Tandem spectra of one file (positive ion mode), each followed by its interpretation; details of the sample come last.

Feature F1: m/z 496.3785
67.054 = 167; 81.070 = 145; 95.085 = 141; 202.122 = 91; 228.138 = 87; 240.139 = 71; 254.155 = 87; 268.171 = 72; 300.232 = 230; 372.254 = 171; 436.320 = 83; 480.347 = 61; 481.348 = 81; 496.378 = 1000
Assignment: Best ion formula, uncertain: C32H50NO3+. Elutes at 559 s.
Peak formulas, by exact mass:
67.054 C5H7+
81.070 C6H9+
95.085 C7H11+
202.122 C13H16NO+
228.138 C15H18NO+
240.139 C16H18NO+
254.155 C17H20NO+
268.171 C18H22NO+
300.232 C20H30NO+
372.254 C23H34NO3+
436.320 C29H42NO2+ (C3H8O lost)
480.347 C31H46NO3+ (CH4 lost)
496.378 C32H50NO3+ precursor

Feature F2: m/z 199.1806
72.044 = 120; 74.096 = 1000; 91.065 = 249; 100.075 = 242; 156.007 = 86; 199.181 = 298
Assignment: Likely formula C11H22N2O ([M+H]+, ion C11H23N2O+). Class: Organic carbonic acids and derivatives. Elutes at 570 s.
Peak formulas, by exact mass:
72.044 C3H6NO+
74.096 C4H12N+
100.075 C5H10NO+ (C6H13N lost)
199.181 C11H23N2O+ precursor
Candidates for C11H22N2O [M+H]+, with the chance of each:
3-cyclohexyl-1,1-diethylurea, CCN(CC)C(=O)NC1CCCCC1: 0.20
something else: 0.80

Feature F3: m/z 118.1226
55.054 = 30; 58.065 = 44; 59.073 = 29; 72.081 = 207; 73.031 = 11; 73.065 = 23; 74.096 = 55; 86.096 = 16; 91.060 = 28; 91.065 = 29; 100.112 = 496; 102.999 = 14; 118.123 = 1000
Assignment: Likely formula C6H15NO ([M+H]+, ion C6H16NO+). Elutes at 569 s.
Peak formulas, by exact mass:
55.054 C4H7+ (C2H9NO lost)
58.065 C3H8N+ (C3H8O lost)
72.081 C4H10N+ (C2H6O lost)
73.065 C4H9O+ (C2H7N lost)
74.096 C4H12N+ (C2H4O lost)
100.112 C6H14N+ (H2O lost)
118.123 C6H16NO+ precursor
Candidates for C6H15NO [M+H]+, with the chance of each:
N,N-Diethylethanolamine, CCN(CC)CCO: 0.37
3-(ethylamino)butan-2-ol, CCNC(C)C(C)O: 0.07
something else: 0.56

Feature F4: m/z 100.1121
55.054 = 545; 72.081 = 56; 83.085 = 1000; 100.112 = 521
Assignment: The ion is C6H14N+. Class: Organonitrogen compounds. Elutes at 555 s.
Peak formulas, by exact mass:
55.054 C4H7+ (C2H7N lost)
72.081 C4H10N+ (C2H4 lost)
83.085 C6H11+ (NH3 lost)
100.112 C6H14N+ precursor

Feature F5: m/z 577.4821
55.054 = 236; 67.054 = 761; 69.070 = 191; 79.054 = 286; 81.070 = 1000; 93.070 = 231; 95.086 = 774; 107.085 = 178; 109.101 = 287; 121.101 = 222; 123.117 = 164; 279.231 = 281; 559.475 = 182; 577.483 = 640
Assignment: Best ion formula, uncertain: C36H65O5+. This ion alone may not settle the call. Elutes at 554 s.
Peak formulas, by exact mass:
55.054 C4H7+
67.054 C5H7+
69.070 C5H9+
79.054 C6H7+
81.070 C6H9+
93.070 C7H9+
95.086 C7H11+
107.085 C8H11+
109.101 C8H13+
121.101 C9H13+
123.117 C9H15+
279.231 C18H31O2+
577.483 C36H65O5+ precursor

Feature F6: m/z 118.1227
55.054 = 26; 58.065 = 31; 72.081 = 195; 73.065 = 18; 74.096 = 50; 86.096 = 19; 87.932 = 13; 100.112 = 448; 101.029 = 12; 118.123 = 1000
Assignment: C6H15NO, seen as [M+H]+; assigned to N,N-Diethylethanolamine, CCN(CC)CCO. Class: Organonitrogen compounds. Elutes at 588 s.
Peak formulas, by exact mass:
55.054 C4H7+ (C2H9NO lost)
58.065 C3H8N+ (C3H8O lost)
72.081 C4H10N+ (C2H6O lost)
74.096 C4H12N+ (C2H4O lost)
86.096 C5H12N+ (CH4O lost)
100.112 C6H14N+ (H2O lost)
118.123 C6H16NO+ precursor
Candidates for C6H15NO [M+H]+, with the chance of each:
N,N-Diethylethanolamine, CCN(CC)CCO: 0.96
something else: 0.04

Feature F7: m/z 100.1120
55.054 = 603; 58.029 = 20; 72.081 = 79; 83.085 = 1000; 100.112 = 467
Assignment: The ion is C6H14N+. Class: Organonitrogen compounds. Elutes at 570 s.
Peak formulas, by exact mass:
55.054 C4H7+ (C2H7N lost)
72.081 C4H10N+ (C2H4 lost)
83.085 C6H11+ (NH3 lost)
100.112 C6H14N+ precursor

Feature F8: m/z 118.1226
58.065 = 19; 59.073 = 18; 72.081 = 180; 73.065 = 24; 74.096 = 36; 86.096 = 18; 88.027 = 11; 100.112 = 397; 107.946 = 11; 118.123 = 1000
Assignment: C6H15NO, seen as [M+H]+; assigned to N,N-Diethylethanolamine, CCN(CC)CCO. Class: Organonitrogen compounds. Elutes at 591 s.
Peak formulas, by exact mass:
58.065 C3H8N+ (C3H8O lost)
72.081 C4H10N+ (C2H6O lost)
73.065 C4H9O+ (C2H7N lost)
74.096 C4H12N+ (C2H4O lost)
86.096 C5H12N+ (CH4O lost)
100.112 C6H14N+ (H2O lost)
118.123 C6H16NO+ precursor
Candidates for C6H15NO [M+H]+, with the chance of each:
N,N-Diethylethanolamine, CCN(CC)CCO: 0.96
something else: 0.04

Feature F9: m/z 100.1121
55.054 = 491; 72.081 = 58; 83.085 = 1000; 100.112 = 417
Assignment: The ion is C6H14N+. Elutes at 592 s.
Peak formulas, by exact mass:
55.054 C4H7+ (C2H7N lost)
72.081 C4H10N+ (C2H4 lost)
83.085 C6H11+ (NH3 lost)
100.112 C6H14N+ precursor

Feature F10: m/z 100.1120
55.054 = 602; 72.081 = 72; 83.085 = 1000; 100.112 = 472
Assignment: The ion is C6H14N+. Class: Organonitrogen compounds. Elutes at 567 s.
Peak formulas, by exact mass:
55.054 C4H7+ (C2H7N lost)
72.081 C4H10N+ (C2H4 lost)
83.085 C6H11+ (NH3 lost)
100.112 C6H14N+ precursor

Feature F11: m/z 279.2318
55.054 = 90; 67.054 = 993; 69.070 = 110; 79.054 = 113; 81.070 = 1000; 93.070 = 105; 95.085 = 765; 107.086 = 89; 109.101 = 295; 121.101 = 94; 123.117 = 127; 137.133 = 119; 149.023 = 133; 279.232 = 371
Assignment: The ion is C18H31O2+. Class: Fatty Acyls. Elutes at 555 s.
Peak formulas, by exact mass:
55.054 C4H7+
67.054 C5H7+
69.070 C5H9+
79.054 C6H7+
81.070 C6H9+
93.070 C7H9+
95.085 C7H11+
107.086 C8H11+
109.101 C8H13+
121.101 C9H13+
123.117 C9H15+
137.133 C10H17+
279.232 C18H31O2+ precursor

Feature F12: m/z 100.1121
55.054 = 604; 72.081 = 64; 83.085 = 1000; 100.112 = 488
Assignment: The ion is C6H14N+. Class: Organonitrogen compounds. Elutes at 587 s.
Peak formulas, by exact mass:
55.054 C4H7+ (C2H7N lost)
72.081 C4H10N+ (C2H4 lost)
83.085 C6H11+ (NH3 lost)
100.112 C6H14N+ precursor

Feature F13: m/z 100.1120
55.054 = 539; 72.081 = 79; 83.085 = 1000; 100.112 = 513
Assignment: The ion is C6H14N+. Elutes at 559 s.
Peak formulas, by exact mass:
55.054 C4H7+ (C2H7N lost)
72.081 C4H10N+ (C2H4 lost)
83.085 C6H11+ (NH3 lost)
100.112 C6H14N+ precursor

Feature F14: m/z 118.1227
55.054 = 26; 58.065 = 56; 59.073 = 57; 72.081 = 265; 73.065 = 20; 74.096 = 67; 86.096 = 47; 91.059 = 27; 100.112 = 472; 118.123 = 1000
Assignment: C6H15NO, seen as [M+H]+; assigned to N,N-Diethylethanolamine, CCN(CC)CCO. Class: Organonitrogen compounds. Elutes at 554 s.
Peak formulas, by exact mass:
55.054 C4H7+ (C2H9NO lost)
58.065 C3H8N+ (C3H8O lost)
72.081 C4H10N+ (C2H6O lost)
73.065 C4H9O+ (C2H7N lost)
74.096 C4H12N+ (C2H4O lost)
86.096 C5H12N+ (CH4O lost)
100.112 C6H14N+ (H2O lost)
118.123 C6H16NO+ precursor
Candidates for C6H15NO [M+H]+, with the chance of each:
N,N-Diethylethanolamine, CCN(CC)CCO: 0.96
something else: 0.04

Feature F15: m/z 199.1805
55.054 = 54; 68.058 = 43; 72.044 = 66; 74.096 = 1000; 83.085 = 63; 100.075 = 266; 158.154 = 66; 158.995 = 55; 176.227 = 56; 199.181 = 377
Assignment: Likely formula C11H22N2O ([M+H]+, ion C11H23N2O+). Class: Organic carbonic acids and derivatives. Elutes at 553 s.
Peak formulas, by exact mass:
55.054 C4H7+
72.044 C3H6NO+
74.096 C4H12N+
83.085 C6H11+
100.075 C5H10NO+ (C6H13N lost)
158.154 C9H20NO+ (C2H3N lost)
199.181 C11H23N2O+ precursor
Candidates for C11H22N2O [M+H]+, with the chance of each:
3-cyclohexyl-1,1-diethylurea, CCN(CC)C(=O)NC1CCCCC1: 0.20
something else: 0.80

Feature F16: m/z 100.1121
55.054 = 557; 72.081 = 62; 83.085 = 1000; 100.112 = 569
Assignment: The ion is C6H14N+. Class: Organonitrogen compounds. Elutes at 577 s.
Peak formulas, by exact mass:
55.054 C4H7+ (C2H7N lost)
72.081 C4H10N+ (C2H4 lost)
83.085 C6H11+ (NH3 lost)
100.112 C6H14N+ precursor

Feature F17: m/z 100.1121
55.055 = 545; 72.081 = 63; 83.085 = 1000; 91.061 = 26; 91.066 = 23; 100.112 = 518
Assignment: The ion is C6H14N+. Class: Organonitrogen compounds. Elutes at 596 s.
Peak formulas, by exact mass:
55.055 C4H7+ (C2H7N lost)
72.081 C4H10N+ (C2H4 lost)
83.085 C6H11+ (NH3 lost)
100.112 C6H14N+ precursor

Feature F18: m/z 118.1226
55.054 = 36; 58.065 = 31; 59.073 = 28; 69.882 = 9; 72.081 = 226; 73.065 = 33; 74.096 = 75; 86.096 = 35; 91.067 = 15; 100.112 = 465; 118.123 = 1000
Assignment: C6H15NO, seen as [M+H]+; assigned to N,N-Diethylethanolamine, CCN(CC)CCO. Class: Organonitrogen compounds. Elutes at 558 s.
Peak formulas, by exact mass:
55.054 C4H7+ (C2H9NO lost)
58.065 C3H8N+ (C3H8O lost)
72.081 C4H10N+ (C2H6O lost)
73.065 C4H9O+ (C2H7N lost)
74.096 C4H12N+ (C2H4O lost)
86.096 C5H12N+ (CH4O lost)
100.112 C6H14N+ (H2O lost)
118.123 C6H16NO+ precursor
Candidates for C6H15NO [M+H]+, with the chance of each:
N,N-Diethylethanolamine, CCN(CC)CCO: 0.96
something else: 0.04

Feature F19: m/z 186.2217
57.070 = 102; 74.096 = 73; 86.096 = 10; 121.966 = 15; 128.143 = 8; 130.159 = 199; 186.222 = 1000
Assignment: [M+H]+, C12H27N, CCCCN(CCCC)CCCC, Tributylamine [level 2]. Elutes at 553 s.
Peak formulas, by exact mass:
57.070 C4H9+ (piece *CCCC)
74.096 C4H12N+
86.096 C5H12N+
128.143 C8H18N+ (piece *N(CCCC)CCCC)
130.159 C8H20N+ (piece *N(CCCC)CCCC)
186.222 C12H28N+ precursor

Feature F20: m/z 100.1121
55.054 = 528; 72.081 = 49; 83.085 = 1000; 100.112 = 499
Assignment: The ion is C6H14N+. Class: Organonitrogen compounds. Elutes at 580 s.
Peak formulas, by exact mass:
55.054 C4H7+ (C2H7N lost)
72.081 C4H10N+ (C2H4 lost)
83.085 C6H11+ (NH3 lost)
100.112 C6H14N+ precursor

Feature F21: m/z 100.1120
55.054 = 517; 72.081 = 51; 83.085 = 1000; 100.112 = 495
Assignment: The ion is C6H14N+. Class: Organonitrogen compounds. Elutes at 563 s.
Peak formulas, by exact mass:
55.054 C4H7+ (C2H7N lost)
72.081 C4H10N+ (C2H4 lost)
83.085 C6H11+ (NH3 lost)
100.112 C6H14N+ precursor

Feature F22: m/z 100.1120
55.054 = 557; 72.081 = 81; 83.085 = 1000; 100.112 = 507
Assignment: The ion is C6H14N+. Class: Organonitrogen compounds. Elutes at 574 s.
Peak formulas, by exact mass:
55.054 C4H7+ (C2H7N lost)
72.081 C4H10N+ (C2H4 lost)
83.085 C6H11+ (NH3 lost)
100.112 C6H14N+ precursor

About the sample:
Species: Mus musculus
Instrument: Q Exactive
Sample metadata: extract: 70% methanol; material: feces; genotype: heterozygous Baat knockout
Title: BAAT knockout mouse metabolome
